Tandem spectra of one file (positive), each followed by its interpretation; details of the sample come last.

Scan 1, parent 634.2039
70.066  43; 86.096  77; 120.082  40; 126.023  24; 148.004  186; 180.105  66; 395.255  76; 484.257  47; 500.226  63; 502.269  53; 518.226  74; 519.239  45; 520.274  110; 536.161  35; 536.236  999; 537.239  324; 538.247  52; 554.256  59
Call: No annotation. Elutes at 3.4 min.

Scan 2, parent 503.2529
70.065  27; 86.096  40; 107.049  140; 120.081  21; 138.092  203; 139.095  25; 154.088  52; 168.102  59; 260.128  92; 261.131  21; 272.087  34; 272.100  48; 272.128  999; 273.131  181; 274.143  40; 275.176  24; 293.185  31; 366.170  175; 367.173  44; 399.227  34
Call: No confident match or formula. Elutes at 3.1 min.

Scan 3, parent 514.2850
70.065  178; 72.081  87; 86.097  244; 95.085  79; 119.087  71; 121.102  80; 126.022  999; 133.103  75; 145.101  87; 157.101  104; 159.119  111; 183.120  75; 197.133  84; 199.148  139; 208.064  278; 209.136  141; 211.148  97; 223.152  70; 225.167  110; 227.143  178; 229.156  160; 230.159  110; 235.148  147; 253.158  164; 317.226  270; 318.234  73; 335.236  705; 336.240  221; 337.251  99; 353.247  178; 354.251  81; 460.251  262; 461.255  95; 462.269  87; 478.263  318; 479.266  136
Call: Fragment formulas: 478.263 C26H40NO5S+, 335.236 C24H31O+, 126.022 C2H8NO3S+. The ion is C26H44NO7S+. Class: Steroids and steroid derivatives. Confidence 0.99. Elutes at 3.1 min.

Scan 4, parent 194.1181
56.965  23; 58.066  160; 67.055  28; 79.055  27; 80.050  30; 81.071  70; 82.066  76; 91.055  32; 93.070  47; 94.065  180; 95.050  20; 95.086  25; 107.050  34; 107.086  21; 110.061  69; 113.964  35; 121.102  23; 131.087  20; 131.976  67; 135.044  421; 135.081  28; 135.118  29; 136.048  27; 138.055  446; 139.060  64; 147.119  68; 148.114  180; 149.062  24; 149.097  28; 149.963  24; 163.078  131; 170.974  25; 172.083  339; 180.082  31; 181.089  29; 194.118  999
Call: Main product ions: 138.055 C7H8NO2+, 135.044 C8H7O2+. Ion C11H16NO2+, likely [M+H]+ of C11H15NO2; structure open. Confidence 0.97. Elutes at 3.3 min.
Candidates, with the chance of each: Isobutamben, CC(C)COC(=O)c1ccc(N)cc1 as [M+H]+, p=5%; 2-methylpropyl 1-methylpyridin-1-ium-4-carboxylate, CC(C)COC(=O)c1cc[n+](C)cc1 as [M]+, p=4%; 2-methylpropyl 1-methylpyridin-1-ium-3-carboxylate, CC(C)COC(=O)c1ccc[n+](C)c1 as [M]+, p=3%; not listed, p=88%

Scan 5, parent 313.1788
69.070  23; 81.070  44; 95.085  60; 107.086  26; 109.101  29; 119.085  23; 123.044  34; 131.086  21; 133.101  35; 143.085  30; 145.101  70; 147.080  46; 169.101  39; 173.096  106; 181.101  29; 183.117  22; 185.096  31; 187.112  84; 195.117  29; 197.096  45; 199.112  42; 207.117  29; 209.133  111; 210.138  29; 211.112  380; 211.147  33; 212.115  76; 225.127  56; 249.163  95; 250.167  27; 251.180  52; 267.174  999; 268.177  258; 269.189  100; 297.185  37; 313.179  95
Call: Fragment formulas: 269.189 C19H25O+, 267.174 C19H23O+, 249.163 C19H21+, 211.112 C15H15O+, 209.133 C16H17+, 173.096 C12H13O+. The ion is C20H25O3+. Confidence 1.00. Elutes at 3.4 min.

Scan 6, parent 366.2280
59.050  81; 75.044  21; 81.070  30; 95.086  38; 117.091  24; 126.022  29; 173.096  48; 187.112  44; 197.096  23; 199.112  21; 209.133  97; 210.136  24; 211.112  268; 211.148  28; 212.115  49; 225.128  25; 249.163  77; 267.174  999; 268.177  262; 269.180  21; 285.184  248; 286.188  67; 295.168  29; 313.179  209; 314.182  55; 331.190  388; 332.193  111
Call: Fragment formulas: 331.190 C20H27O4+, 313.179 C20H25O3+, 285.184 C19H25O2+, 267.174 C19H23O+, 249.163 C19H21+, 59.050 C3H7O+. Ion C20H32NO5+, likely [M+NH4]+ of C20H28O5; structure open. Class: Prenol lipids. Confidence 0.95. Elutes at 3.3 min.

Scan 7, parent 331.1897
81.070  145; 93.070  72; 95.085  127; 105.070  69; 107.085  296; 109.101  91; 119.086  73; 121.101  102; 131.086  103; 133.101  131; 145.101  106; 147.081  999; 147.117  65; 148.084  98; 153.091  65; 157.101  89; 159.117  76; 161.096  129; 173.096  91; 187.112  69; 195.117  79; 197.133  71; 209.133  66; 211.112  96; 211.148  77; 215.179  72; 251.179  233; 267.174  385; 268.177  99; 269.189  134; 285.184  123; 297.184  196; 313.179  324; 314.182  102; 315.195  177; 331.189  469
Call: Fragment formulas: 313.179 C20H25O3+, 267.174 C19H23O+, 147.081 C10H11O+, 107.085 C8H11+. The ion is C20H27O4+. Confidence 1.00. Elutes at 3.2 min.

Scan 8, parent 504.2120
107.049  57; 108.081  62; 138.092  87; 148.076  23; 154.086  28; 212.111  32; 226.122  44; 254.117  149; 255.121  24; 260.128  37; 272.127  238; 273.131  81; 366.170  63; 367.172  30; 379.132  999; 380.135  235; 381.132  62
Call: Not annotated. Elutes at 3.2 min.

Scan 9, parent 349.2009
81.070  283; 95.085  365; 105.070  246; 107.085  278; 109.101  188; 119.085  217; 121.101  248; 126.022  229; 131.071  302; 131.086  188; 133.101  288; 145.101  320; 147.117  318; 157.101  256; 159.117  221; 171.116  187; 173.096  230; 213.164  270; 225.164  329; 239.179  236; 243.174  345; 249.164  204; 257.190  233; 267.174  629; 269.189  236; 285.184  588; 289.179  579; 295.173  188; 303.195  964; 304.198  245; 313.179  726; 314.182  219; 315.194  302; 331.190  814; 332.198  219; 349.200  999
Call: Assigned ions: 331.190 C20H27O4+, 313.179 C20H25O3+, 303.195 C19H27O3+, 267.174 C19H23O+. The ion is C20H29O5+. Confidence 1.00. Elutes at 3.1 min.

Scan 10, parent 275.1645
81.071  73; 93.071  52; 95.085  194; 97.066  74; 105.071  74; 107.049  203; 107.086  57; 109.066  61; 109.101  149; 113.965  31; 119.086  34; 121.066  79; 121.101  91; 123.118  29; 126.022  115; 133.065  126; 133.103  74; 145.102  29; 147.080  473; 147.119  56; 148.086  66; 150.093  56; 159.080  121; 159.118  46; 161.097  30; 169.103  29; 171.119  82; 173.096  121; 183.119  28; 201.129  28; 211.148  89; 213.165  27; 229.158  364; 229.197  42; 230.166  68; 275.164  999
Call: Main product ions: 229.158 C16H21O+, 147.080 C10H11O+, 107.049 C7H7O+. The ion is C17H23O3+. Confidence 1.00. Elutes at 3.2 min.

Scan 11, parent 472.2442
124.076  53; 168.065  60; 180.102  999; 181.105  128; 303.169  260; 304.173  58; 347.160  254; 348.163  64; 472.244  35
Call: No confident match or formula. Elutes at 3.3 min.

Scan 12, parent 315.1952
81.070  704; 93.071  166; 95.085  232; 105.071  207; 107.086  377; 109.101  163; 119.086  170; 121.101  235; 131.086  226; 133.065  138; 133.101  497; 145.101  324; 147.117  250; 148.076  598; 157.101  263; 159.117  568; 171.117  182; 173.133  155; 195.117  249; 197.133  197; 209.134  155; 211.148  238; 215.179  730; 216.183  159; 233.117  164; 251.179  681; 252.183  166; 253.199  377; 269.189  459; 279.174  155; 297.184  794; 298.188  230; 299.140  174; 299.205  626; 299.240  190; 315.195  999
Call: Peaks explained: 297.184 C20H25O2+, 251.179 C19H23+, 215.179 C16H23+, 159.117 C12H15+, 133.101 C10H13+, 81.070 C6H9+. The ion is C20H27O3+. Confidence 1.00. Elutes at 3.2 min.

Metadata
Sample origin: Mus musculus
Acquired on: Q-Exactive
Study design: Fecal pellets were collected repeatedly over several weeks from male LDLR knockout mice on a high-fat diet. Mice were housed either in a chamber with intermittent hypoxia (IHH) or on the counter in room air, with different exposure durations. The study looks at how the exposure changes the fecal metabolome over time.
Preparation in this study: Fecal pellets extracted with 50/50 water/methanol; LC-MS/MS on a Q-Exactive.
Medium: high-fat diet
Genotype: LDLR knockout
Material: feces
Cage: 3
Time: collection 3
Treatment: room air control
Latitude and longitude as deposited: 32.84 N, 117.26 W
Extract: 50/50 water/methanol
Setting: On counter
Dose: 8 weeks
Project: Mouse Fecal Metabolites
Tags: Mouse, Fecal, Feces
